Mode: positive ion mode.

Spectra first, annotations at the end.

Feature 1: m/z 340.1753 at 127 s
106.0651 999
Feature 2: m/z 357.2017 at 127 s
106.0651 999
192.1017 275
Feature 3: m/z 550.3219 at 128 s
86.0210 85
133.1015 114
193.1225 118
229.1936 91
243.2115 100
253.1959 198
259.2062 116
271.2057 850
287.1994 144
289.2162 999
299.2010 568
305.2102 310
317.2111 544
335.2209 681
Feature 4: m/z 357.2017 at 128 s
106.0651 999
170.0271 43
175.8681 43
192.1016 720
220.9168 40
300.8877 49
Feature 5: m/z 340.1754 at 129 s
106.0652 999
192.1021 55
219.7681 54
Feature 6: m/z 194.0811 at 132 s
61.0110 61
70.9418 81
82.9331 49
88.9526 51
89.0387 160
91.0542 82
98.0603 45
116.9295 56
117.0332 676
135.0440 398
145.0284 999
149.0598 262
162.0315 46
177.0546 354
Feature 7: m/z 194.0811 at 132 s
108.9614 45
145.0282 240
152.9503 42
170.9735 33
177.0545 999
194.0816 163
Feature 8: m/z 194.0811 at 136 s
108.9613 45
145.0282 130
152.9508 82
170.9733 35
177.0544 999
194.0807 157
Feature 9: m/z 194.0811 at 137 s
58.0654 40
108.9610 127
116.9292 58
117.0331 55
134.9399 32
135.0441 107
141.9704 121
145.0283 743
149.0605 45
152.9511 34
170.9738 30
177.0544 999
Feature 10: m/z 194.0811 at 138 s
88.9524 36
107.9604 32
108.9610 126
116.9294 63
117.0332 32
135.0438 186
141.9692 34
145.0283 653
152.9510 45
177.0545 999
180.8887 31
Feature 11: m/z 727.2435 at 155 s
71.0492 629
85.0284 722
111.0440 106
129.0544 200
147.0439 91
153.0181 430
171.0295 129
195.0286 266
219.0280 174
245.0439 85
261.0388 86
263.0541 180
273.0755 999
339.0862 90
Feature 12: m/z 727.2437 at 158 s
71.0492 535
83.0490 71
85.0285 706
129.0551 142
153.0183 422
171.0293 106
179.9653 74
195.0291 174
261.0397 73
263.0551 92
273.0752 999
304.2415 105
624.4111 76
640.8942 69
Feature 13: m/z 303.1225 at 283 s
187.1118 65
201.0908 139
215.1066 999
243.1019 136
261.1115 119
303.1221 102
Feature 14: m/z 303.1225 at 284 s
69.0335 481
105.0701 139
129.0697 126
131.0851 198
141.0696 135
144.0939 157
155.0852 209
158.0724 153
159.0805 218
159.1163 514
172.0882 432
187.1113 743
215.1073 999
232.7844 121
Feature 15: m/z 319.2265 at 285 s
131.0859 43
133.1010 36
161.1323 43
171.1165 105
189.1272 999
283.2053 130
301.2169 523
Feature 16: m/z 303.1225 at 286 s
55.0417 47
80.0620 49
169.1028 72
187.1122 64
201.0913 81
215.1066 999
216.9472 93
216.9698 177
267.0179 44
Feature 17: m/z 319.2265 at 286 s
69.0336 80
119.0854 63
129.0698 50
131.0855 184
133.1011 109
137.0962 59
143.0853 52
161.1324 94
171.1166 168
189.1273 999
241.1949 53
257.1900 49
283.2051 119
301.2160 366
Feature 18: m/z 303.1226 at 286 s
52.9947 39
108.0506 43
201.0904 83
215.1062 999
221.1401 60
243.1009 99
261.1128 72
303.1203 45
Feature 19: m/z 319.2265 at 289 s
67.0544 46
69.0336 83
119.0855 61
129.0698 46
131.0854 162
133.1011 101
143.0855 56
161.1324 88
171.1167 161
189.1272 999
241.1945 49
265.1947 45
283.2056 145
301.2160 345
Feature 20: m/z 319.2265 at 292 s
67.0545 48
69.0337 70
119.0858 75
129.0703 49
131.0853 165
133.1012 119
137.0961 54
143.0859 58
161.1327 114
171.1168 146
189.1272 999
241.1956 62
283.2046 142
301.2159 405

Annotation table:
1 (340.1753): Ion formula C17H26NO6+; adduct and structure open.
Peak formulas, by exact mass: 106.0651 C7H8N+
2 (357.2017): Ion formula C17H29N2O6+; adduct and structure open. Another ion of the same compound would help confirm this.
Peak formulas, by exact mass: 192.1017 C11H14NO2+ | 106.0651 C7H8N+
3 (550.3219): Ion C26H48NO11+, likely [M+NH4]+ of C26H44O11; structure open.
Possible structures for C26H44O11 [M+NH4]+ (probability): CC1(C(O)COC2OC(CO)C(O)C(O)C2O)CCC2C3(C)CCCC(C)(C(=O)O)C3CC(O)C2(O)C1: 10% | none of these: 90%
Peak formulas, by exact mass: 299.2010 C20H27O2+ | 289.2162 C19H29O2+ | 271.2057 C19H27O+ | 259.2062 C18H27O+ | 253.1959 C19H25+ | 243.2115 C18H27+ | 193.1225 C12H17O2+ | 133.1015 C10H13+
4 (357.2017): Ion formula C17H29N2O6+; adduct and structure open. Another ion of the same compound would help confirm this.
Peak formulas, by exact mass: 192.1016 C11H14NO2+ | 106.0651 C7H8N+
5 (340.1754): Ion formula C17H26NO6+; adduct and structure open.
Peak formulas, by exact mass: 192.1021 C11H14NO2+ | 106.0652 C7H8N+
6 (194.0811): Ion formula C10H12NO3+; adduct and structure open.
Peak formulas, by exact mass: 177.0546 C10H9O3+ (loss of NH3) | 149.0598 C9H9O2+ (loss of CH3NO) | 145.0284 C9H5O2+ (loss of CH7NO) | 135.0440 C8H7O2+ (loss of C2H5NO) | 117.0332 C8H5O+ (loss of C2H7NO2) | 98.0603 C5H8NO+ (loss of C5H4O2) | 91.0542 C7H7+ | 89.0387 C7H5+
7 (194.0811): Ion formula C10H12NO3+; adduct and structure open. Class: Cinnamic acids and derivatives.
Peak formulas, by exact mass: 194.0816 C10H12NO3+ precursor | 177.0545 C10H9O3+ (loss of NH3) | 145.0282 C9H5O2+ (loss of CH7NO)
8 (194.0811): Ion formula C10H12NO3+; adduct and structure open. Class: Cinnamic acids and derivatives.
Peak formulas, by exact mass: 194.0807 C10H12NO3+ precursor | 177.0544 C10H9O3+ (loss of NH3) | 145.0282 C9H5O2+ (loss of CH7NO)
9 (194.0811): Ion formula C10H12NO3+; adduct and structure open.
Peak formulas, by exact mass: 177.0544 C10H9O3+ (loss of NH3) | 149.0605 C9H9O2+ (loss of CH3NO) | 145.0283 C9H5O2+ (loss of CH7NO) | 135.0441 C8H7O2+ (loss of C2H5NO) | 117.0331 C8H5O+ (loss of C2H7NO2) | 58.0654 C3H8N+
10 (194.0811): Ion formula C10H12NO3+; adduct and structure open.
Peak formulas, by exact mass: 177.0545 C10H9O3+ (loss of NH3) | 145.0283 C9H5O2+ (loss of CH7NO) | 135.0438 C8H7O2+ (loss of C2H5NO)
11 (727.2435): Ion formula C33H43O18+; adduct and structure open.
Peak formulas, by exact mass: 339.0862 C19H15O6+ | 273.0755 C15H13O5+ | 263.0541 C13H11O6+ | 261.0388 C13H9O6+ | 245.0439 C13H9O5+ | 219.0280 C11H7O5+ | 195.0286 C9H7O5+ | 171.0295 C7H7O5+ | 153.0181 C7H5O4+ | 147.0439 C9H7O2+ | 129.0544 C6H9O3+ | 111.0440 C6H7O2+ | 85.0284 C4H5O2+ | 71.0492 C4H7O+
12 (727.2437): Ion C33H43O18+, likely [M+H]+ of C33H42O18; structure open.
Possible structures for C33H42O18 [M+H]+ (probability): Naringin 6''-rhamnoside, CC1OC(OCC2OC(Oc3cc(O)c4c(c3)OC(c3ccc(O)cc3)CC4=O)C(OC3OC(C)C(O)C(O)C3O)C(O)C2O)C(O)C(O)C1O: 44% | none of these: 56%
Peak formulas, by exact mass: 273.0752 C15H13O5+ | 263.0551 C13H11O6+ | 261.0397 C13H9O6+ | 195.0291 C9H7O5+ | 171.0293 C7H7O5+ | 153.0183 C7H5O4+ | 129.0551 C6H9O3+ | 85.0285 C4H5O2+ | 83.0490 C5H7O+ | 71.0492 C4H7O+
13 (303.1225): Ion formula C17H19O5+; adduct and structure open.
Possible structures for C17H20O6 [M+H-H2O]+ (probability): PR toxin, CC(=O)OC1C2OC2C2=CC(=O)C3(CC2(C)C1C)OC3(C)C=O: 21% | none of these: 79%
Peak formulas, by exact mass: 303.1221 C17H19O5+ precursor | 261.1115 C15H17O4+ (loss of C2H2O) | 243.1019 C15H15O3+ (loss of C2H4O2) | 215.1066 C14H15O2+ (loss of C3H4O3) | 201.0908 C13H13O2+ | 187.1118 C13H15O+
14 (303.1225): Ion formula C17H19O5+; adduct and structure open.
Peak formulas, by exact mass: 215.1073 C14H15O2+ (loss of C3H4O3) | 187.1113 C13H15O+ | 172.0882 C12H12O+• | 159.1163 C12H15+ | 159.0805 C11H11O+ | 158.0724 C11H10O+• | 155.0852 C12H11+ | 144.0939 C11H12+• | 141.0696 C11H9+ | 131.0851 C10H11+ | 129.0697 C10H9+ | 105.0701 C8H9+ | 69.0335 C4H5O+
15 (319.2265): Ion formula C20H31O3+; adduct and structure open.
Possible structures for C20H30O3 [M+H]+ (probability): 8-(4-hexylphenyl)-8-oxooctanoic acid, CCCCCCc1ccc(C(=O)CCCCCCC(=O)O)cc1: 12% | abieta-8,11,13-triene-7,15,18-triol, CC(C)(O)c1ccc2c(c1)C(O)CC1C(C)(CO)CCCC21C: 3% | none of these: 85%
Peak formulas, by exact mass: 301.2169 C20H29O2+ (loss of H2O) | 283.2053 C20H27O+ (loss of 2 H2O) | 189.1272 C13H17O+ | 171.1165 C13H15+ | 161.1323 C12H17+ | 131.0859 C10H11+
16 (303.1225): Ion formula C17H19O5+; adduct and structure open.
Possible structures for C17H20O6 [M+H-H2O]+ (probability): PR toxin, CC(=O)OC1C2OC2C2=CC(=O)C3(CC2(C)C1C)OC3(C)C=O: 21% | none of these: 79%
Peak formulas, by exact mass: 215.1066 C14H15O2+ (loss of C3H4O3) | 201.0913 C13H13O2+ | 187.1122 C13H15O+
17 (319.2265): Ion formula C20H31O3+; adduct and structure open.
Peak formulas, by exact mass: 301.2160 C20H29O2+ (loss of H2O) | 283.2051 C20H27O+ (loss of 2 H2O) | 257.1900 C18H25O+ (loss of C2H6O2) | 241.1949 C18H25+ (loss of C2H6O3) | 189.1273 C13H17O+ | 171.1166 C13H15+ | 161.1324 C12H17+ | 143.0853 C11H11+ | 137.0962 C9H13O+ | 133.1011 C10H13+ | 131.0855 C10H11+ | 129.0698 C10H9+ | 119.0854 C9H11+ | 69.0336 C4H5O+
18 (303.1226): Ion formula C17H19O5+; adduct and structure open.
Possible structures for C17H20O6 [M+H-H2O]+ (probability): PR toxin, CC(=O)OC1C2OC2C2=CC(=O)C3(CC2(C)C1C)OC3(C)C=O: 21% | none of these: 79%
Peak formulas, by exact mass: 303.1203 C17H19O5+ precursor | 261.1128 C15H17O4+ (loss of C2H2O) | 243.1009 C15H15O3+ (loss of C2H4O2) | 215.1062 C14H15O2+ (loss of C3H4O3) | 201.0904 C13H13O2+
19 (319.2265): Ion formula C20H31O3+; adduct and structure open.
Peak formulas, by exact mass: 301.2160 C20H29O2+ (loss of H2O) | 283.2056 C20H27O+ (loss of 2 H2O) | 265.1947 C20H25+ (loss of 3 H2O) | 241.1945 C18H25+ (loss of C2H6O3) | 189.1272 C13H17O+ | 171.1167 C13H15+ | 161.1324 C12H17+ | 143.0855 C11H11+ | 133.1011 C10H13+ | 131.0854 C10H11+ | 129.0698 C10H9+ | 119.0855 C9H11+ | 69.0336 C4H5O+ | 67.0544 C5H7+
20 (319.2265): Ion formula C20H31O3+; adduct and structure open.
Peak formulas, by exact mass: 301.2159 C20H29O2+ (loss of H2O) | 283.2046 C20H27O+ (loss of 2 H2O) | 241.1956 C18H25+ (loss of C2H6O3) | 189.1272 C13H17O+ | 171.1168 C13H15+ | 161.1327 C12H17+ | 143.0859 C11H11+ | 137.0961 C9H13O+ | 133.1012 C10H13+ | 131.0853 C10H11+ | 129.0703 C10H9+ | 119.0858 C9H11+ | 69.0337 C4H5O+ | 67.0545 C5H7+
